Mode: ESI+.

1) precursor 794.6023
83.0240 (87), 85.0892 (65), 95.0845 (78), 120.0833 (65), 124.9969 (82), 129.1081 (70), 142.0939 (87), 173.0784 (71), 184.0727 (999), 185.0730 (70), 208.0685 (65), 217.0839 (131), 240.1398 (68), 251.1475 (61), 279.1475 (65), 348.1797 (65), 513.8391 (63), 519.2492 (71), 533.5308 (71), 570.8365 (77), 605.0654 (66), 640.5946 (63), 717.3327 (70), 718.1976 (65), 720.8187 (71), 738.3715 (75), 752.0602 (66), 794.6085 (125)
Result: Level 3: PC O-38:5 | C46H84NO7P | [M+H]+. Retention time: 7.7 min.
Peak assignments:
- 794.6085 = C46H85NO7P+ (precursor)
- 217.0839 = C6H18O6P+
- 95.0845 = C7H11+

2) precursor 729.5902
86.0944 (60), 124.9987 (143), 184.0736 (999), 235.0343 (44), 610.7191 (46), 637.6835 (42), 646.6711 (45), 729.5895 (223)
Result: sphingomyelin; SM 36:2;O2; C41H81N2O6P; [M+H]+. Retention time: 7.8 min.

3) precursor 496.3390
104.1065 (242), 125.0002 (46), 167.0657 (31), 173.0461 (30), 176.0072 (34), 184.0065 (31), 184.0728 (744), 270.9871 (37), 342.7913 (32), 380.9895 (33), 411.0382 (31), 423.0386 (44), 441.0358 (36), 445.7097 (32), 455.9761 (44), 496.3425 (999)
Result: Level 3: LPC 16:0 | C24H50NO7P | [M+H]+. Retention time: 7.9 min.
Peak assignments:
- 496.3425 = C24H51NO7P+ (precursor)
- 125.0002 = C2H6O4P+
- 104.1065 = C5H14NO+

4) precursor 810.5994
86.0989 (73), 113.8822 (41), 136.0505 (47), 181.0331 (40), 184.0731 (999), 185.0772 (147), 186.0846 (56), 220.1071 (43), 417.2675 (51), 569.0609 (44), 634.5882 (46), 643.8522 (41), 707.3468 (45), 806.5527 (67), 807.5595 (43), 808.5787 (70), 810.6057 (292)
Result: PC 38:4, C46H84NO8P, [M+H]+; phosphatidylcholine by its class-specific fragments. Retention time: 7.9 min.

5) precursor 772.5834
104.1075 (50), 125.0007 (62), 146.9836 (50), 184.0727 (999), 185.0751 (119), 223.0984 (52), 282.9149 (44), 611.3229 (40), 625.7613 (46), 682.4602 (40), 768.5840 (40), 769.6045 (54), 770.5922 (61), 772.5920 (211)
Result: Likely formula C43H82NO8P ([M+H]+, ion C43H83NO8P+). Likely class: Glycerophospholipids. Retention time: 8.1 min.
Peak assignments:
- 772.5920 = C43H83NO8P+ (precursor)
- 146.9836 = C4H4O4P+
- 104.1075 = C5H14NO+

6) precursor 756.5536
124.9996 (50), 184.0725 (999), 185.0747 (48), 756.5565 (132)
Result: PC 34:3, C42H78NO8P, [M+H]+; phosphatidylcholine by its class-specific fragments. Retention time: 8.1 min.
Peak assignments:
- 756.5565 = C42H79NO8P+ (precursor)
- 124.9996 = C2H6O4P+

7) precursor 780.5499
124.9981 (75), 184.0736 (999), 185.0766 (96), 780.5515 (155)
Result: phosphatidylcholine; PC 36:5; C44H78NO8P; [M+H]+. Retention time: 8.2 min.

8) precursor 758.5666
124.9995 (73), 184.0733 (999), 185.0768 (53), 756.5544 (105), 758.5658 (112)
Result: Level 3: PC 34:2 | C42H80NO8P | [M+H]+. Retention time: 8.4 min.
Peak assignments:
- 758.5658 = C42H81NO8P+ (precursor)
- 124.9995 = C2H6O4P+

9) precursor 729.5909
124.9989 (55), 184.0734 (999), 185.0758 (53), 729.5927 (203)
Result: Lipid SM 36:2;O2 (C41H81N2O6P, [M+H]+); chains and positions are not fixed. Retention time: 8.4 min.
Peak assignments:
- 729.5927 = C41H82N2O6P+ (precursor)
- 124.9989 = C2H6O4P+

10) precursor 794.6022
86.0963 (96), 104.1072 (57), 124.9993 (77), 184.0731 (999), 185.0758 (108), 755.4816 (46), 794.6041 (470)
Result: ether phosphatidylcholine; PC O-38:5; C46H84NO7P; [M+H]+. Only the total of carbons and double bonds is known. Retention time: 8.5 min.
Peak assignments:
- 794.6041 = C46H85NO7P+ (precursor)
- 124.9993 = C2H6O4P+
- 104.1072 = C5H14NO+
- 86.0963 = C5H12N+

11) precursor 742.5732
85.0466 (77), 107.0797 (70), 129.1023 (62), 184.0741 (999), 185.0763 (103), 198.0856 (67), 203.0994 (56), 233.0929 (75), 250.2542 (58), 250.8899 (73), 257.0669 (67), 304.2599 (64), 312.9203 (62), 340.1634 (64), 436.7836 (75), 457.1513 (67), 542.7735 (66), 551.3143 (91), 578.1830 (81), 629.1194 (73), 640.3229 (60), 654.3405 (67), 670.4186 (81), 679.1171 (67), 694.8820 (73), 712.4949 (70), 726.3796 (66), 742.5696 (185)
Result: [M+H]+ of PC O-34:3, C42H80NO7P (rule-based lipid annotation). Retention time: 8.5 min.
Peak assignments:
- 742.5696 = C42H81NO7P+ (precursor)
- 233.0929 = C10H18O4P+

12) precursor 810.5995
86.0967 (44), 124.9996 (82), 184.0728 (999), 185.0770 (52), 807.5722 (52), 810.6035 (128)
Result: Lipid: PC 38:4 (C46H84NO8P, [M+H]+). Retention time: 8.6 min.
Peak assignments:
- 810.6035 = C46H85NO8P+ (precursor)
- 124.9996 = C2H6O4P+
- 86.0967 = C5H12N+

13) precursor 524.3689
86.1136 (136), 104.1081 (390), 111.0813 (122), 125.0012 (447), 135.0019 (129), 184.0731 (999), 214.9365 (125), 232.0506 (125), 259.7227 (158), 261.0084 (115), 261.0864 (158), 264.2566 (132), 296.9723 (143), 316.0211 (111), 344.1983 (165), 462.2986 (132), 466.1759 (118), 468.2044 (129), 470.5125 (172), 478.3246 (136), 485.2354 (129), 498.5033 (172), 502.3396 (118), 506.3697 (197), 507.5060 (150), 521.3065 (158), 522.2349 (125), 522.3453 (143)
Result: LPC 18:0, C26H54NO7P, [M+H]+; lysophosphatidylcholine by its class-specific fragments. Retention time: 8.7 min.
Peak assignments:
- 462.2986 = C23H45NO6P+

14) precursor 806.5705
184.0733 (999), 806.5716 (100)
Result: Level 3: PC 38:6 | C46H80NO8P | [M+H]+. Retention time: 8.8 min.

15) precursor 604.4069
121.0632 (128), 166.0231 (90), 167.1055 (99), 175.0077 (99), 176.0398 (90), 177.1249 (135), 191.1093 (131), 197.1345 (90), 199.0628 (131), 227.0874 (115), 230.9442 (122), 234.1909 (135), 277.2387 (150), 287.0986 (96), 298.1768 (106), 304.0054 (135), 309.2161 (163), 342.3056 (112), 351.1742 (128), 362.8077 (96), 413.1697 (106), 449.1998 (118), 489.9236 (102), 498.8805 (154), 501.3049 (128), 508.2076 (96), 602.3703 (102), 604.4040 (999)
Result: No annotation. Retention time: 8.9 min.

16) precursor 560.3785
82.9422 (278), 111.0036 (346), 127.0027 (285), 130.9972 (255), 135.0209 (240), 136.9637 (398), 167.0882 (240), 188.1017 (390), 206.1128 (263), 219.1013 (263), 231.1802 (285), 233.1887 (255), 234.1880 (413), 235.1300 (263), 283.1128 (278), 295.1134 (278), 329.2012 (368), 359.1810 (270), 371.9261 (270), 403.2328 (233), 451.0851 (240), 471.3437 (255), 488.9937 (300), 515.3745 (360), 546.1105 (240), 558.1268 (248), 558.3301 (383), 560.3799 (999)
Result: Not annotated. Retention time: 8.9 min.

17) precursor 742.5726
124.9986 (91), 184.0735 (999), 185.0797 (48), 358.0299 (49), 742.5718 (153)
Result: ether phosphatidylcholine; PC O-34:3; C42H80NO7P; [M+H]+. Retention time: 9.1 min.
Peak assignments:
- 742.5718 = C42H81NO7P+ (precursor)
- 124.9986 = C2H6O4P+

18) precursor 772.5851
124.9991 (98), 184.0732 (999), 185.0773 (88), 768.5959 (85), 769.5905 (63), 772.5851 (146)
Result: The ion is best explained as C43H83NO8P+. Retention time: 9.2 min.
Peak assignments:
- 772.5851 = C43H83NO8P+ (precursor)
- 124.9991 = C2H6O4P+

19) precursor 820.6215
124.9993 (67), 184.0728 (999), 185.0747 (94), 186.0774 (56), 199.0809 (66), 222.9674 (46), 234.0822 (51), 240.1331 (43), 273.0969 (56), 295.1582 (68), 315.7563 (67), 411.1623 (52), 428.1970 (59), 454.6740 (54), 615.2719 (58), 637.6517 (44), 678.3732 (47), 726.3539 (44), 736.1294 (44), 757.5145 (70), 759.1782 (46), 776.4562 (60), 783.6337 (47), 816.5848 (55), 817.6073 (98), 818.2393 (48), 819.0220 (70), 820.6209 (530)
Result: [M+H]+ of PC O-40:6, C48H86NO7P (rule-based lipid annotation). Retention time: 9.3 min.
Peak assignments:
- 820.6209 = C48H87NO7P+ (precursor)
- 428.1970 = C24H31NO4P+
- 124.9993 = C2H6O4P+

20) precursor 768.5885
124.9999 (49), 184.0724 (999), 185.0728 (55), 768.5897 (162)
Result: Lipid: PC O-36:4 (C44H82NO7P, [M+H]+). Only the total of carbons and double bonds is known. Retention time: 9.3 min.
Peak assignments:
- 768.5897 = C44H83NO7P+ (precursor)
- 124.9999 = C2H6O4P+

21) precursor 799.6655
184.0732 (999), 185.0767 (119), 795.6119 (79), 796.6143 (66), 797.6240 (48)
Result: [M+H]+ of SM 41:2;O2, C46H91N2O6P (rule-based lipid annotation). Retention time: 9.5 min.

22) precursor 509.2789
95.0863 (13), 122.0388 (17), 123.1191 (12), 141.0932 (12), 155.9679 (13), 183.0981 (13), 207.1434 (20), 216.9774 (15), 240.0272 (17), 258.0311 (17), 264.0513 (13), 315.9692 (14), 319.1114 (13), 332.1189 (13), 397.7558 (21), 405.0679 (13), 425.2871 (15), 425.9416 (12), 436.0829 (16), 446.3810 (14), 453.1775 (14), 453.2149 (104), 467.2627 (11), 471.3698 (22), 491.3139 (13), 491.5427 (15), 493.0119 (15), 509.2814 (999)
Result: Not annotated. Retention time: 9.6 min.

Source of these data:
Instrument: maXis 4G
This injection: run type: blank
Title: Nobel twin study blood plasma
Accession: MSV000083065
